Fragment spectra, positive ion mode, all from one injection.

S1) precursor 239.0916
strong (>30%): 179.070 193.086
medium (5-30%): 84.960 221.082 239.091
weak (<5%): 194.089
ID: C12H15O5+; most likely C12H14O5 as [M+H]+. No structure assigned. Confidence 0.97. Observed at 3.8 min.
Candidates for C12H14O5 [M+H]+, with the chance of each: 3-carboxy-4-methyl-5-propylene-2-furanpropanoic acid, CC=Cc1oc(CCC(=O)O)c(C(=O)O)c1C, p=0.19 | 3,4-dimethyl-5-carboxyethyl-2-furanacrylic acid, Cc1c(C=CC(=O)O)oc(CCC(=O)O)c1C, p=0.14 | CC1=CC(=O)C(CC(=O)O)(CC(=O)O)C(C)=C1, p=0.04 | CC1=CC=C(C)C(CC(=O)O)(CC(=O)O)C1=O, p=0.03 | not listed, p=0.60
Peaks: 179.070: C10H11O3+ | 193.086: C11H13O3+ | 221.082: C12H13O4+ | 239.091: C12H15O5+ (precursor)

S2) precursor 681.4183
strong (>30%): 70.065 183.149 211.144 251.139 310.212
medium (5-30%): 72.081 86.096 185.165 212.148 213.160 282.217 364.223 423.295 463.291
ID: C33H57N6O9+; most likely C33H56N6O9 as [M+H]+. No structure assigned. Likely class: Carboxylic acids and derivatives. Confidence 0.94. Observed at 4.2 min.
Peaks: 70.065: C4H8N+ | 72.081: C4H10N+ | 86.096: C5H12N+ | 183.149: C10H19N2O+ | 185.165: C10H21N2O+ | 211.144: C11H19N2O2+ | 213.160: C11H21N2O2+ | 251.139: C13H19N2O3+ | 282.217: C15H28N3O2+ | 310.212: C16H28N3O3+ | 364.223: C19H30N3O4+

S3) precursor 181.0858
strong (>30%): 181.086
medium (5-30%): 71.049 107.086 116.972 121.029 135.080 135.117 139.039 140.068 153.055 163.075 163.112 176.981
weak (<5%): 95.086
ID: C10H13O3+; most likely C10H12O3 as [M+H]+. No structure assigned. Confidence 0.77. Observed at 4.4 min.
Candidates for C10H12O3 [M+H]+, with the chance of each: 1-(2,4-Dihydroxyphenyl)-1-butanone, CCCC(=O)c1ccc(O)cc1O, p=0.07 | 4-hydroxy-6-[(E)-pent-1-enyl]pyran-2-one, CCCC=Cc1cc(O)cc(=O)o1, p=0.05 | not listed, p=0.88
Peaks: 71.049: C4H7O+ | 95.086: C7H11+ | 107.086: C8H11+ | 121.029: C7H5O2+ | 135.080: C9H11O+ | 139.039: C7H7O3+ | 153.055: C8H9O3+ | 163.075: C10H11O2+ | 181.086: C10H13O3+ (precursor)

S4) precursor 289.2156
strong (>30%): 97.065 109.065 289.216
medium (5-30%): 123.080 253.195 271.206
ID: Level 2: Testosterone | C19H28O2 | [M+H]+ | CC12CCC(=O)C=C1CCC1C2CCC2(C)C(O)CCC12. Belongs to Lipids and lipid-like molecules / Steroids and steroid derivatives. Observed at 4.9 min.
Peaks: 97.065: C6H9O+ | 109.065: C7H9O+ | 123.080: C8H11O+ | 253.195: C19H25+ | 271.206: C19H27O+ | 289.216: C19H29O2+ (precursor)

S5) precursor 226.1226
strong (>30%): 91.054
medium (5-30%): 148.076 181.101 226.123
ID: Composition C15H16NO+; not identified further. Confidence 1.00. Observed at 5.0 min.
Peaks: 91.054: C7H7+ | 148.076: C9H10NO+ | 181.101: C14H13+ | 226.123: C15H16NO+ (precursor)

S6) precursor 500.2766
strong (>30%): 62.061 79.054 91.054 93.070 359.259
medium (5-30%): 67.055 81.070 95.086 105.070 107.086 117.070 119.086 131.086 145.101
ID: Level 3: LPE 20:5 | C25H42NO7P | [M+H]+. The chain is known only by its carbons and double bonds. Observed at 5.7 min.
Peaks: 62.061: C2H8NO+ | 67.055: C5H7+ | 79.054: C6H7+ | 81.070: C6H9+ | 91.054: C7H7+ | 93.070: C7H9+ | 95.086: C7H11+ | 105.070: C8H9+ | 107.086: C8H11+ | 117.070: C9H9+ | 119.086: C9H11+ | 131.086: C10H11+ | 145.101: C11H13+ | 359.259: C23H35O3+

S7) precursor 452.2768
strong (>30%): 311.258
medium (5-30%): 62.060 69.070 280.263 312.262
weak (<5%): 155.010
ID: [M+H]+ of LPE 16:1, C21H42NO7P (rule-based lipid annotation). Double-bond position and branching are not determined. Observed at 5.8 min.
Peaks: 62.060: C2H8NO+ | 69.070: C5H9+ | 155.010: C3H8O5P+ | 280.263: C18H34NO+ | 311.258: C19H35O3+

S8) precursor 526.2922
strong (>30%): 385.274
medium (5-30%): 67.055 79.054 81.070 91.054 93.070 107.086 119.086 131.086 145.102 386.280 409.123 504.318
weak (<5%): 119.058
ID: Fragments are those of a lysophosphatidylethanolamine. Mass fits LPE 22:6, C27H44NO7P, as [M+H]+. Observed at 6.0 min.
Peaks: 67.055: C5H7+ | 79.054: C6H7+ | 81.070: C6H9+ | 91.054: C7H7+ | 93.070: C7H9+ | 107.086: C8H11+ | 119.086: C9H11+ | 131.086: C10H11+ | 145.102: C11H13+ | 385.274: C25H37O3+

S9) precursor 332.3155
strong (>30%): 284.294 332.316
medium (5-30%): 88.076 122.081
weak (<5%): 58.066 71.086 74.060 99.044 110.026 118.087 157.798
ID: Composition C19H42NO3+; not identified further. Confidence 0.97. Observed at 6.1 min.
Candidates for C19H42NO3 [M]+, with the chance of each: CCCCCCCCCCCCCCC[N+](O)(CCO)CCO (in silico), p=0.14 | not listed, p=0.86
Peaks: 58.066: C3H8N+ | 71.086: C5H11+ | 74.060: C3H8NO+ | 88.076: C4H10NO+ | 99.044: C5H7O2+ | 118.087: C5H12NO2+ | 122.081: C4H12NO3+ | 284.294: C18H38NO+ | 332.316: C19H42NO3+ (precursor)

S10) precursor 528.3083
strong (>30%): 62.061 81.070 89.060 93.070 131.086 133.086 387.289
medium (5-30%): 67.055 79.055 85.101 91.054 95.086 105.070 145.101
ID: [M+H]+ of LPE 22:5, C27H46NO7P (rule-based lipid annotation). The chain is known only by its carbons and double bonds. Observed at 6.2 min.
Peaks: 62.061: C2H8NO+ | 67.055: C5H7+ | 79.055: C6H7+ | 81.070: C6H9+ | 85.101: C6H13+ | 91.054: C7H7+ | 93.070: C7H9+ | 95.086: C7H11+ | 105.070: C8H9+ | 131.086: C10H11+ | 145.101: C11H13+ | 387.289: C25H39O3+

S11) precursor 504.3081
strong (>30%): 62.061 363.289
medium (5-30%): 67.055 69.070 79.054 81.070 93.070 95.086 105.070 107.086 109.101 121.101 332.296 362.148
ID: [M+H]+ of LPE 20:3, C25H46NO7P (rule-based lipid annotation). Observed at 6.2 min.
Peaks: 62.061: C2H8NO+ | 67.055: C5H7+ | 69.070: C5H9+ | 79.054: C6H7+ | 81.070: C6H9+ | 93.070: C7H9+ | 95.086: C7H11+ | 105.070: C8H9+ | 107.086: C8H11+ | 109.101: C8H13+ | 121.101: C9H13+ | 332.296: C22H38NO+ | 363.289: C23H39O3+

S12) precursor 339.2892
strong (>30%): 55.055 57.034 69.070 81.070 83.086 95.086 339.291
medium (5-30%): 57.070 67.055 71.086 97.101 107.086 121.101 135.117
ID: Composition C21H39O3+; not identified further. Likely class: Glycerolipids. Confidence 1.00. Observed at 6.3 min.
Peaks: 55.055: C4H7+ | 57.034: C3H5O+ | 57.070: C4H9+ | 67.055: C5H7+ | 69.070: C5H9+ | 71.086: C5H11+ | 81.070: C6H9+ | 83.086: C6H11+ | 95.086: C7H11+ | 97.101: C7H13+ | 107.086: C8H11+ | 121.101: C9H13+ | 135.117: C10H15+ | 339.291: C21H39O3+ (precursor)

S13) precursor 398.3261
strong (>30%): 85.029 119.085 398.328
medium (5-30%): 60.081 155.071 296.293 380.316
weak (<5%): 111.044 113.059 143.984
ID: Composition C23H44NO4+; not identified further. Likely class: Fatty Acyls. Confidence 1.00. Observed at 6.3 min.
Peaks: 60.081: C3H10N+ | 85.029: C4H5O2+ | 111.044: C6H7O2+ | 113.059: C6H9O2+ | 119.085: C9H11+ | 380.316: C23H42NO3+ | 398.328: C23H44NO4+ (precursor)

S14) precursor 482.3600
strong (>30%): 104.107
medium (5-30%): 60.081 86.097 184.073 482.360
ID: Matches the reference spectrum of LPC O-16:0: C24H52NO6P, ion [M+H]+. The spectrum gives chain length, not branching or attachment site. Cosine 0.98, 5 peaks. Observed at 6.4 min.
Peaks: 60.081: C3H10N+ | 86.097: C5H12N+ | 104.107: C5H14NO+ | 184.073: C5H15NO4P+ | 482.360: C24H53NO6P+ (precursor)

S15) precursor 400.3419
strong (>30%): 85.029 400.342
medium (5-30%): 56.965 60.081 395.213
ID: Composition C23H46NO4+; not identified further. Likely class: Fatty Acyls. Confidence 1.00. Observed at 6.8 min.
Peaks: 60.081: C3H10N+ | 85.029: C4H5O2+ | 400.342: C23H46NO4+ (precursor)

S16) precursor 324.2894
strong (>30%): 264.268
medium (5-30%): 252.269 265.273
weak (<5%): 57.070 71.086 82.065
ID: Composition C20H38NO2+; not identified further. Likely class: Sphingolipids. Confidence 1.00. Observed at 6.8 min.
Peaks: 57.070: C4H9+ | 71.086: C5H11+ | 82.065: C5H8N+ | 252.269: C17H34N+ | 264.268: C18H34N+

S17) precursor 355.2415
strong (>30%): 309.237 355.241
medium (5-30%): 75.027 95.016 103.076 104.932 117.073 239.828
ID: C19H35N2O2S+ fits the precursor and fragments; [M+H]+ of C19H34N2O2S. Structure not assigned. Observed at 7.0 min.
Peaks: 75.027: C3H7S+ | 95.016: C2H7O2S+ | 103.076: C5H11O2+ | 117.073: C6H13S+ | 309.237: C18H33N2S+ | 355.241: C19H35N2O2S+ (precursor)

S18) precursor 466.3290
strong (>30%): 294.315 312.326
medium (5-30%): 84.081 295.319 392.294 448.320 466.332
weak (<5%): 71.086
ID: C23H49NO6P+; most likely C23H48NO6P as [M+H]+. No structure assigned. Likely class: Glycerophospholipids. Confidence 0.96. Observed at 7.0 min.
Peaks: 71.086: C5H11+ | 84.081: C5H10N+ | 294.315: C20H40N+ | 312.326: C20H42NO+ | 392.294: C20H43NO4P+ | 448.320: C23H47NO5P+ | 466.332: C23H49NO6P+ (precursor)

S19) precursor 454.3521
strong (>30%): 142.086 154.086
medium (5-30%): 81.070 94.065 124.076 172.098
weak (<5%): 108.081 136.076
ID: Precursor ion composition C26H48NO5+; no structure assigned. Observed at 7.0 min.
Peaks: 81.070: C6H9+ | 94.065: C6H8N+ | 108.081: C7H10N+ | 124.076: C7H10NO+ | 136.076: C8H10NO+ | 142.086: C7H12NO2+ | 154.086: C8H12NO2+ | 172.098: C8H14NO3+

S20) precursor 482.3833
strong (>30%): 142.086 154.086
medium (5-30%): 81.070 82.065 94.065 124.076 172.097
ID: Formula only (level 4): C28H51NO5, [M+H]+. Observed at 7.7 min.
Peaks: 81.070: C6H9+ | 82.065: C5H8N+ | 94.065: C6H8N+ | 124.076: C7H10NO+ | 142.086: C7H12NO2+ | 154.086: C8H12NO2+ | 172.097: C8H14NO3+

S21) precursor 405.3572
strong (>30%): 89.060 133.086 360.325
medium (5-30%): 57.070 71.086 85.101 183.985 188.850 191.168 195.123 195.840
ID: C23H49O5+; most likely C23H48O5 as [M+H]+. No structure assigned. Likely class: Organooxygen compounds. Confidence 0.93. Observed at 8.3 min.
Candidates for C23H48O5 [M+H]+, with the chance of each: 2-[2-[2-(2-pentadecoxyethoxy)ethoxy]ethoxy]ethanol, CCCCCCCCCCCCCCCOCCOCCOCCOCCO, p=0.30 | CC(C)CCCC(C)CCCC(C)CCOCCOCCOCCOCCO, p=0.04 | not listed, p=0.66
Peaks: 57.070: C4H9+ | 71.086: C5H11+ | 85.101: C6H13+ | 195.123: C8H19O5+

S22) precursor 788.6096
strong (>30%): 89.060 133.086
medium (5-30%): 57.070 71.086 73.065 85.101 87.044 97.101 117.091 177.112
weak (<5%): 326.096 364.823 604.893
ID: C40H86NO13+; most likely C40H82O13 as [M+NH4]+. No structure assigned. Likely class: Organooxygen compounds. Confidence 0.98. Observed at 8.4 min.
Candidates for C40H82O13 [M+NH4]+, with the chance of each: CCCCCCCCCCCCCCCCOCCOCCOCCOCCOCCOCCOCCOCCOCCOCCOCCOCCO, p=0.48 | CCCCCCCCCCCCC(CC)COCCOCCOCCOCCOCCOCCOCCOCCOCCOCCOCCOCCO, p=0.03 | not listed, p=0.49
Peaks: 57.070: C4H9+ | 71.086: C5H11+ | 73.065: C4H9O+ | 85.101: C6H13+ | 87.044: C4H7O2+ | 89.060: C4H9O2+ | 97.101: C7H13+ | 117.091: C6H13O2+ | 133.086: C6H13O3+ | 177.112: C8H17O4+

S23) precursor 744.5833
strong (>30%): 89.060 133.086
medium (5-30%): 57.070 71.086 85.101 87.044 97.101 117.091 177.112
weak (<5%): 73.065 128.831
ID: C38H82NO12+; most likely C38H78O12 as [M+NH4]+. No structure assigned. Likely class: Organooxygen compounds. Confidence 0.96. Observed at 8.5 min.
Candidates for C38H78O12 [M+NH4]+, with the chance of each: CCCCCCCCCCCCCCCCOCCOCCOCCOCCOCCOCCOCCOCCOCCOCCOCCO, p=0.44 | not listed, p=0.56
Peaks: 57.070: C4H9+ | 71.086: C5H11+ | 73.065: C4H9O+ | 85.101: C6H13+ | 87.044: C4H7O2+ | 89.060: C4H9O2+ | 97.101: C7H13+ | 117.091: C6H13O2+ | 133.086: C6H13O3+ | 177.112: C8H17O4+

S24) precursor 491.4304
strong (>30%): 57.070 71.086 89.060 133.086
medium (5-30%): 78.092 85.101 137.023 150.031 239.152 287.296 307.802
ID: C28H59O6+; most likely C28H58O6 as [M+H]+. No structure assigned. Likely class: Organooxygen compounds. Confidence 0.96. Observed at 9.2 min.
Candidates for C28H58O6 [M+H]+, with the chance of each: 2-[2-[2-[2-(2-octadecoxyethoxy)ethoxy]ethoxy]ethoxy]ethanol, CCCCCCCCCCCCCCCCCCOCCOCCOCCOCCOCCO, p=0.30 | CCCCCCC(C)CCCCCCCCCCOCCOCCOCCOCCOCCO (in silico), p=0.03 | not listed, p=0.67
Peaks: 57.070: C4H9+ | 71.086: C5H11+ | 85.101: C6H13+

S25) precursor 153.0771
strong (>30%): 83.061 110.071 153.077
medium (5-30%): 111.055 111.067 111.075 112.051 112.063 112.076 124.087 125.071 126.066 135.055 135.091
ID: Composition C6H9N4O+; not identified further. Confidence 0.99. Observed at 11.7 min.
Peaks: 83.061: C4H7N2+ | 110.071: C5H8N3+ | 111.055: C5H7N2O+ | 111.067: C4H7N4+ | 112.051: C4H6N3O+ | 126.066: C5H8N3O+ | 153.077: C6H9N4O+ (precursor)

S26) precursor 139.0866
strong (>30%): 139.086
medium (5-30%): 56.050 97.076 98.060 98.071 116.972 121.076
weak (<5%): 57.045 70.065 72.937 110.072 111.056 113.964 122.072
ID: Composition C7H11N2O+; not identified further. Confidence 0.91. Observed at 11.8 min.
Peaks: 56.050: C3H6N+ | 57.045: C2H5N2+ | 70.065: C4H8N+ | 97.076: C5H9N2+ | 98.060: C5H8NO+ | 111.056: C5H7N2O+ | 121.076: C7H9N2+ | 139.086: C7H11N2O+ (precursor)

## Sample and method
Sample origin: Homo sapiens
MS platform: Q Exactive
Preparation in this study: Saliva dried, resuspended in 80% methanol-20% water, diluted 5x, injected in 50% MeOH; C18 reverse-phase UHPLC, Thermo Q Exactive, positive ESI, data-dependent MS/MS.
Sample: extract: 80% methanol; material: saliva; time: waking
Data set: SEED - Saliva Dataset
